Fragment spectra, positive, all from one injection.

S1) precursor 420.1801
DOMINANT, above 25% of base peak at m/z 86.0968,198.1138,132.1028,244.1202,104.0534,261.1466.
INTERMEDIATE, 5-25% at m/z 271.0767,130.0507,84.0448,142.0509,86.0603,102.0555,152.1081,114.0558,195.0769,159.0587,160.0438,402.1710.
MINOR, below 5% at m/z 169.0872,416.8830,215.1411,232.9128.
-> Likely formula C17H29N3O7S ([M+H]+, ion C17H30N3O7S+). Class: Carboxylic acids and derivatives. RT = 4.6 min.
Annotated peaks: 271.0767 = C14H13N3OS+•; 261.1466 = C14H19N3O2+•; 244.1202 = C14H16N2O2+•; 195.0769 = C9H11N2O3+; 159.0587 = C6H11N2OS+; 130.0507 = C5H8NO3+; 114.0558 = C5H8NO2+; 104.0534 = C4H10NS+; 102.0555 = C4H8NO2+; 86.0968 = C5H12N+; 86.0603 = C4H8NO+; 84.0448 = C4H6NO+

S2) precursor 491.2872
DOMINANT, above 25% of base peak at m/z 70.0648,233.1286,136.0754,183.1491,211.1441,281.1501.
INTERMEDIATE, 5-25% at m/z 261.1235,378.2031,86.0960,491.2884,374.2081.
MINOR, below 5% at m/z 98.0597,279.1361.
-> Likely formula C25H38N4O6 ([M+H]+, ion C25H39N4O6+). Class: Polypeptides. RT = 4.2 min.
Possible structures for C25H38N4O6 [M+H]+ (probability): CCC(C)C(N)C(=O)N1CCCC1C(=O)NC(Cc1ccc(O)cc1)C(=O)NC(C(=O)O)C(C)C (in silico) (0.22); something else (0.78)
Annotated peaks: 491.2884 = precursor; 374.2081 = C20H28N3O4+; 281.1501 = C14H21N2O4+; 261.1235 = C14H17N2O3+; 233.1286 = C13H17N2O2+; 211.1441 = C11H19N2O2+; 183.1491 = C10H19N2O+; 136.0754 = C8H10NO+; 98.0597 = C5H8NO+; 86.0960 = C5H12N+; 70.0648 = C4H8N+

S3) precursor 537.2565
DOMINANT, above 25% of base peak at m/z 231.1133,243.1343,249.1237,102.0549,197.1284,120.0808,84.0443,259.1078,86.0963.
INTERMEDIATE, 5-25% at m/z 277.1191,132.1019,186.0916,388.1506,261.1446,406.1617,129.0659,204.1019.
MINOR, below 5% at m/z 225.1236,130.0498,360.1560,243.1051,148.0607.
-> Likely formula C25H36N4O9 ([M+H]+, ion C25H37N4O9+). Class: Polypeptides. RT = 4.6 min.
Possible structures for C25H36N4O9 [M+H]+ (probability): CCC(C)C(NC(=O)C(CCC(=O)O)NC(=O)C(CCC(=O)O)NC(=O)C(N)Cc1ccccc1)C(=O)O (0.11); CC(C)CC(NC(=O)C(CCC(=O)O)NC(=O)C(Cc1ccccc1)NC(=O)C(N)CCC(=O)O)C(=O)O (in silico) (0.05); CCC(C)C(NC(=O)C(CCC(=O)O)NC(=O)C(Cc1ccccc1)NC(=O)C(N)CCC(=O)O)C(=O)O (in silico) (0.03); CC(C)CC(NC(=O)C(CCC(=O)O)NC(=O)C(CCC(=O)O)NC(=O)C(N)Cc1ccccc1)C(=O)O (in silico) (0.03); something else (0.78)
Annotated peaks: 388.1506 = C19H22N3O6+; 360.1560 = C18H22N3O5+; 261.1446 = C11H21N2O5+; 259.1078 = C14H15N2O3+; 249.1237 = C13H17N2O3+; 243.1343 = C11H19N2O4+; 231.1133 = C13H15N2O2+; 225.1236 = C11H17N2O3+; 204.1019 = C12H14NO2+; 197.1284 = C10H17N2O2+; 186.0916 = C12H12NO+; 132.1019 = C6H14NO2+; 130.0498 = C5H8NO3+; 129.0659 = C5H9N2O2+; 120.0808 = C8H10N+; 102.0549 = C4H8NO2+; 86.0963 = C5H12N+; 84.0443 = C4H6NO+

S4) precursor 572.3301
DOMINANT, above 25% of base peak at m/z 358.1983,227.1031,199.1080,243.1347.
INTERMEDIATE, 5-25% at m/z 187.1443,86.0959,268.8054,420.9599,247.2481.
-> Likely formula C26H45N5O9 ([M+H]+, ion C26H46N5O9+). RT = 4.5 min.
Annotated peaks: 358.1983 = C18H30O7+•; 247.2481 = C12H31N4O+; 243.1347 = C11H19N2O4+; 227.1031 = C10H15N2O4+; 199.1080 = C9H15N2O3+; 187.1443 = C9H19N2O2+; 86.0959 = C5H12N+

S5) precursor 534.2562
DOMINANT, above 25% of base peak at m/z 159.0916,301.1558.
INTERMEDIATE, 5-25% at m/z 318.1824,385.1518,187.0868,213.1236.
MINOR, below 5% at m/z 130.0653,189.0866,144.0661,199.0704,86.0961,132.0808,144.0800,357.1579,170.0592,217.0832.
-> Not annotated. RT = 4.6 min

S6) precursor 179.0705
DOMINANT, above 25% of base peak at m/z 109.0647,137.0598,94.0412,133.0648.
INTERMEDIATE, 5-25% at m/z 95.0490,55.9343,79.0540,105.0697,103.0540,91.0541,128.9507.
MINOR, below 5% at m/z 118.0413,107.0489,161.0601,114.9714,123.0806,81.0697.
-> Level 3: related to the [M+H-H2O]+ ion of Tropic acid, O=C(O)C(CO)c1ccccc1, with +CH2O (+30.0106 Da). 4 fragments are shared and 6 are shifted. That gives C10H11O3+. The formula is firmer than the structure. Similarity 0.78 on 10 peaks. RT = 4.4 min.
Annotated peaks: 161.0601 = C10H9O2+ (H2O lost); 137.0598 = C8H9O2+ (C2H2O lost); 133.0648 = C9H9O+ (CH2O2 lost); 123.0806 = C8H11O+ (C2O2 lost); 109.0647 = C7H9O+ (C3H2O2 lost); 107.0489 = C7H7O+ (C3H4O2 lost); 105.0697 = C8H9+ (C2H2O3 lost); 103.0540 = C8H7+ (C2H4O3 lost); 95.0490 = C6H7O+ (C4H4O2 lost); 91.0541 = C7H7+ (C3H4O3 lost); 79.0540 = C6H7+

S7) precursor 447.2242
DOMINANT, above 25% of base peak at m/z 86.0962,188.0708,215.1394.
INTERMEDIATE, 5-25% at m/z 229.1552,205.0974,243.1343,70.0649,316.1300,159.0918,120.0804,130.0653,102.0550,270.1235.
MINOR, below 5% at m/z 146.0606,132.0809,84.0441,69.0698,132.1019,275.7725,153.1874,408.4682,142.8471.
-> Neogen, C22H30N4O6, [M+H]+, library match (level 2). SMILES C(c1c[nH]c2ccccc12)C(NC(=O)C(CCC(=O)O)NC(=O)C(N)C(C)CC)C(=O)O No standard was run, so an isomer is possible. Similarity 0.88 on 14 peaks. RT = 4.3 min.
Annotated peaks: 270.1235 = C15H16N3O2+; 243.1343 = C11H19N2O4+; 215.1394 = C10H19N2O3+; 205.0974 = C11H13N2O2+; 188.0708 = C11H10NO2+; 159.0918 = C10H11N2+; 146.0606 = C9H8NO+; 132.0809 = C9H10N+; 130.0653 = C9H8N+; 102.0550 = C4H8NO2+; 86.0962 = C5H12N+; 84.0441 = C4H6NO+; 69.0698 = C5H9+

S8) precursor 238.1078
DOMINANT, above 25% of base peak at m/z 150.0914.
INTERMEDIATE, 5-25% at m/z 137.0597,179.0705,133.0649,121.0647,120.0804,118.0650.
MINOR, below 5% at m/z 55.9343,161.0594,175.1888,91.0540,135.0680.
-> Likely formula C12H15NO4 ([M+H]+, ion C12H16NO4+). Class: Carboxylic acids and derivatives. RT = 4.5 min.
Possible structures for C12H15NO4 [M+H]+ (probability): N-Acetyl-O-methyltyrosine, COc1ccc(CC(NC(C)=O)C(=O)O)cc1 (0.30); something else (0.70)
Annotated peaks: 179.0705 = C10H11O3+ (C2H5NO lost); 150.0914 = C9H12NO+ (C3H4O3 lost); 137.0597 = C8H9O2+; 133.0649 = C9H9O+; 121.0647 = C8H9O+; 120.0804 = C8H10N+; 118.0650 = C8H8N+

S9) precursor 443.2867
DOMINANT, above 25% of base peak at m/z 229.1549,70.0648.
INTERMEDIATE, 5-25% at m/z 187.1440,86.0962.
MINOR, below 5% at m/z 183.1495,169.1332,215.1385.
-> Likely formula C21H38N4O6 ([M+H]+, ion C21H39N4O6+). RT = 4.3 min.
Annotated peaks: 229.1549 = C11H21N2O3+; 187.1440 = C9H19N2O2+; 86.0962 = C5H12N+; 70.0648 = C4H8N+

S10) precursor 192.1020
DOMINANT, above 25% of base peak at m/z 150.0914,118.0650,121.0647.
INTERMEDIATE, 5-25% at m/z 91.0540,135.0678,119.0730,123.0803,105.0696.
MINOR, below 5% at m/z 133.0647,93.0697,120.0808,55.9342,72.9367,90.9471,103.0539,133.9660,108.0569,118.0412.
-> Composition C11H14NO2+; not identified further. RT = 4.4 min.
Annotated peaks: 150.0914 = C9H12NO+ (C2H2O lost); 133.0647 = C9H9O+ (C2H5NO lost); 123.0803 = C8H11O+ (C3H3NO lost); 121.0647 = C8H9O+ (C3H5NO lost); 118.0650 = C8H8N+ (C3H6O2 lost); 105.0696 = C8H9+ (C3H5NO2 lost); 91.0540 = C7H7+

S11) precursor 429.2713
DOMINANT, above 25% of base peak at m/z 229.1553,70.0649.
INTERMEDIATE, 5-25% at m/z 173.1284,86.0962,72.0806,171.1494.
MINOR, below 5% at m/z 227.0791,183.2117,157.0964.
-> Likely formula C20H36N4O6 ([M+H]+, ion C20H37N4O6+). RT = 4.3 min.
Possible structures for C20H36N4O6 [M+H]+ (probability): CCC(C)C(NC(=O)C1CCCN1C(=O)C(NC(=O)C(N)C(C)O)C(C)C)C(=O)O (in silico) (0.09); CC(C)CC(NC(=O)C1CCCN1C(=O)C(NC(=O)C(N)C(C)O)C(C)C)C(=O)O (in silico) (0.03); something else (0.88)
Annotated peaks: 229.1553 = C11H21N2O3+; 173.1284 = C8H17N2O2+; 171.1494 = C9H19N2O+; 157.0964 = C7H13N2O2+; 86.0962 = C5H12N+; 72.0806 = C4H10N+; 70.0649 = C4H8N+

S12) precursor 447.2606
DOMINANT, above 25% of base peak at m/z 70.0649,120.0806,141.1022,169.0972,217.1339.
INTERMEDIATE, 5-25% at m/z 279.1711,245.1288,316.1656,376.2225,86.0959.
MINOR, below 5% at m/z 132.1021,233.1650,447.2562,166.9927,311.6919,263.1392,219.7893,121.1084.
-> Likely formula C23H34N4O5 ([M+H]+, ion C23H35N4O5+). Class: Polypeptides. RT = 4.5 min.
Annotated peaks: 447.2562 = precursor; 376.2225 = C20H30N3O4+ (C3H5NO lost); 316.1656 = C17H22N3O3+; 245.1288 = C14H17N2O2+; 217.1339 = C13H17N2O+; 169.0972 = C8H13N2O2+; 141.1022 = C7H13N2O+; 132.1021 = C6H14NO2+; 120.0806 = C8H10N+; 86.0959 = C5H12N+; 70.0649 = C4H8N+

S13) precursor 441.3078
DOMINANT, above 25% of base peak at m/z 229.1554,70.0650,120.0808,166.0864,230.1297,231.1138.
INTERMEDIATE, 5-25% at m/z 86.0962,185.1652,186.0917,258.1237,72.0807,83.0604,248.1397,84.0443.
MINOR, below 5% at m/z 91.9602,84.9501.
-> Likely formula C22H40N4O5 ([M+H]+, ion C22H41N4O5+). RT = 4.5 min.
Annotated peaks: 230.1297 = C15H18O2+•; 229.1554 = C11H21N2O3+; 186.0917 = C12H12NO+; 185.1652 = C10H21N2O+; 166.0864 = C9H12NO2+; 120.0808 = C8H10N+; 86.0962 = C5H12N+; 84.0443 = C4H6NO+; 83.0604 = C4H7N2+; 72.0807 = C4H10N+; 70.0650 = C4H8N+

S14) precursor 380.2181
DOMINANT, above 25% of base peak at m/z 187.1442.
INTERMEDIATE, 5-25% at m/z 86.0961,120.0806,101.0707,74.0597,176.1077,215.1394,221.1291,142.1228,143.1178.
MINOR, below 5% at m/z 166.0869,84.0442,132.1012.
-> Likely formula C19H29N3O5 ([M+H]+, ion C19H30N3O5+). Class: Polypeptides. RT = 4.3 min.
Possible structures for C19H29N3O5 [M+H]+ (probability): Thr-Ile-Phe, CCC(C)C(NC(=O)C(N)C(C)O)C(=O)NC(Cc1ccccc1)C(=O)O (0.44); Thr-Leu-Phe, CC(C)CC(NC(=O)C(N)C(C)O)C(=O)NC(Cc1ccccc1)C(=O)O (0.07); something else (0.49)
Annotated peaks: 221.1291 = C12H17N2O2+; 215.1394 = C10H19N2O3+; 187.1442 = C9H19N2O2+; 176.1077 = C11H14NO+; 166.0869 = C9H12NO2+; 143.1178 = C7H15N2O+; 142.1228 = C8H16NO+; 120.0806 = C8H10N+; 101.0707 = C4H9N2O+; 86.0961 = C5H12N+; 74.0597 = C3H8NO+

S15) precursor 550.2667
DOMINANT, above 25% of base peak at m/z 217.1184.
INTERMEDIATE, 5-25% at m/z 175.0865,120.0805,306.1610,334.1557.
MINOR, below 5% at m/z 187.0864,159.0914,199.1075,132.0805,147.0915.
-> Likely formula C29H35N5O6 ([M+H]+, ion C29H36N5O6+). Class: Polypeptides. RT = 4.5 min.
Possible structures for C29H35N5O6 [M+H]+ (probability): CC(O)C(NC(=O)C1CCCN1C(=O)C(Cc1c[nH]c2ccccc12)NC(=O)C(N)Cc1ccccc1)C(=O)O (in silico) (0.21); something else (0.79)
Annotated peaks: 217.1184 = C9H17N2O4+; 199.1075 = C9H15N2O3+; 187.0864 = C11H11N2O+; 175.0865 = C10H11N2O+; 159.0914 = C10H11N2+; 120.0805 = C8H10N+

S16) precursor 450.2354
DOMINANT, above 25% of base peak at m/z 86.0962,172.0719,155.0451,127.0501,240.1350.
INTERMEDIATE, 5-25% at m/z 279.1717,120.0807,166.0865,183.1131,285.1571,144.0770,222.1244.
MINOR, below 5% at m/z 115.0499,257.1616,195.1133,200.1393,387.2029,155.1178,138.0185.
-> Likely formula C21H31N5O6 ([M+H]+, ion C21H32N5O6+). Class: Polypeptides. RT = 4.3 min.
Possible structures for C21H31N5O6 [M+H]+ (probability): CC(C)CC(NC(=O)C(CC(N)=O)NC(=O)CN)C(=O)NC(Cc1ccccc1)C(=O)O (in silico) (0.13); CCC(C)C(NC(=O)C(CC(N)=O)NC(=O)CN)C(=O)NC(Cc1ccccc1)C(=O)O (in silico) (0.05); something else (0.82)
Annotated peaks: 240.1350 = C11H18N3O3+; 222.1244 = C11H16N3O2+; 183.1131 = C9H15N2O2+; 172.0719 = C6H10N3O3+; 166.0865 = C9H12NO2+; 155.0451 = C6H7N2O3+; 144.0770 = C5H10N3O2+; 127.0501 = C5H7N2O2+; 120.0807 = C8H10N+; 115.0499 = C4H7N2O2+; 86.0962 = C5H12N+

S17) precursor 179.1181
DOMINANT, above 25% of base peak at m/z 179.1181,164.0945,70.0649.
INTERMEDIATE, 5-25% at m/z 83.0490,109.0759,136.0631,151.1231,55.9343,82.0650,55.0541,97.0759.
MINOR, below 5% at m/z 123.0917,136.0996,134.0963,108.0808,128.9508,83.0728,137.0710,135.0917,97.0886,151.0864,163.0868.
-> Composition C10H15N2O+; not identified further. RT = 4.3 min.
Annotated peaks: 179.1181 = precursor; 164.0945 = C9H12N2O+•; 151.1231 = C9H15N2+ (CO lost); 136.0631 = C7H8N2O+•; 134.0963 = C9H12N+ (CH3NO lost); 123.0917 = C7H11N2+ (C3H4O lost); 109.0759 = C6H9N2+ (C4H6O lost); 108.0808 = C7H10N+ (C3H5NO lost); 97.0759 = C5H9N2+ (C5H6O lost); 83.0490 = C5H7O+ (C5H8N2 lost); 82.0650 = C5H8N+ (C5H7NO lost); 70.0649 = C4H8N+; 55.0541 = C4H7+

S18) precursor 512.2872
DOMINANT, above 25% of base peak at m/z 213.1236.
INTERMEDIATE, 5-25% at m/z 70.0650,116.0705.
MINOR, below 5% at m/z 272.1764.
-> Composition C27H38N5O5+; not identified further. RT = 4.3 min.
Annotated peaks: 272.1764 = C16H22N3O+; 213.1236 = C10H17N2O3+; 116.0705 = C5H10NO2+; 70.0650 = C4H8N+

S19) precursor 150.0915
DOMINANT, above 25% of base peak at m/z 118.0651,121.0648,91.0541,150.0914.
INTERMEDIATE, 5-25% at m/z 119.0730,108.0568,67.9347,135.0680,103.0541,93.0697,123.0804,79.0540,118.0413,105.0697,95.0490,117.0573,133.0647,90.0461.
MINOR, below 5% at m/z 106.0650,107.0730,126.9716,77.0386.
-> Composition C9H12NO+; not identified further. Possibly formed in the source. RT = 4.5 min.
Annotated peaks: 150.0914 = precursor; 135.0680 = C8H9NO+•; 133.0647 = C9H9O+ (NH3 lost); 123.0804 = C8H11O+ (HCN lost); 121.0648 = C8H9O+ (CH3N lost); 119.0730 = C8H9N+•; 118.0651 = C8H8N+ (CH4O lost); 118.0413 = C8H6O+•; 108.0568 = C7H8O+•; 106.0650 = C7H8N+ (C2H4O lost); 105.0697 = C8H9+ (CH3NO lost); 103.0541 = C8H7+ (CH5NO lost); 95.0490 = C6H7O+ (C3H5N lost); 93.0697 = C7H9+ (C2H3NO lost); 91.0541 = C7H7+ (C2H5NO lost); 79.0540 = C6H7+ (C3H5NO lost)

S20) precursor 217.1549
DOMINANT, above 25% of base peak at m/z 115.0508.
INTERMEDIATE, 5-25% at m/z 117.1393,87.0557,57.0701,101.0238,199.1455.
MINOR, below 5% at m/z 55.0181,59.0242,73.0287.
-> Likely formula C10H20N2O3 ([M+H]+, ion C10H21N2O3+). RT = 4.3 min.
Annotated peaks: 117.1393 = C6H17N2+; 115.0508 = C4H7N2O2+; 101.0238 = C4H5O3+; 87.0557 = C3H7N2O+; 57.0701 = C4H9+

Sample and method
Source: Amycolatopsis japonicum
Acquired on: Orbitrap ID-X
Preparation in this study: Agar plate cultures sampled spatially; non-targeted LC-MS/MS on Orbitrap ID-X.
Setting: agar plate
Data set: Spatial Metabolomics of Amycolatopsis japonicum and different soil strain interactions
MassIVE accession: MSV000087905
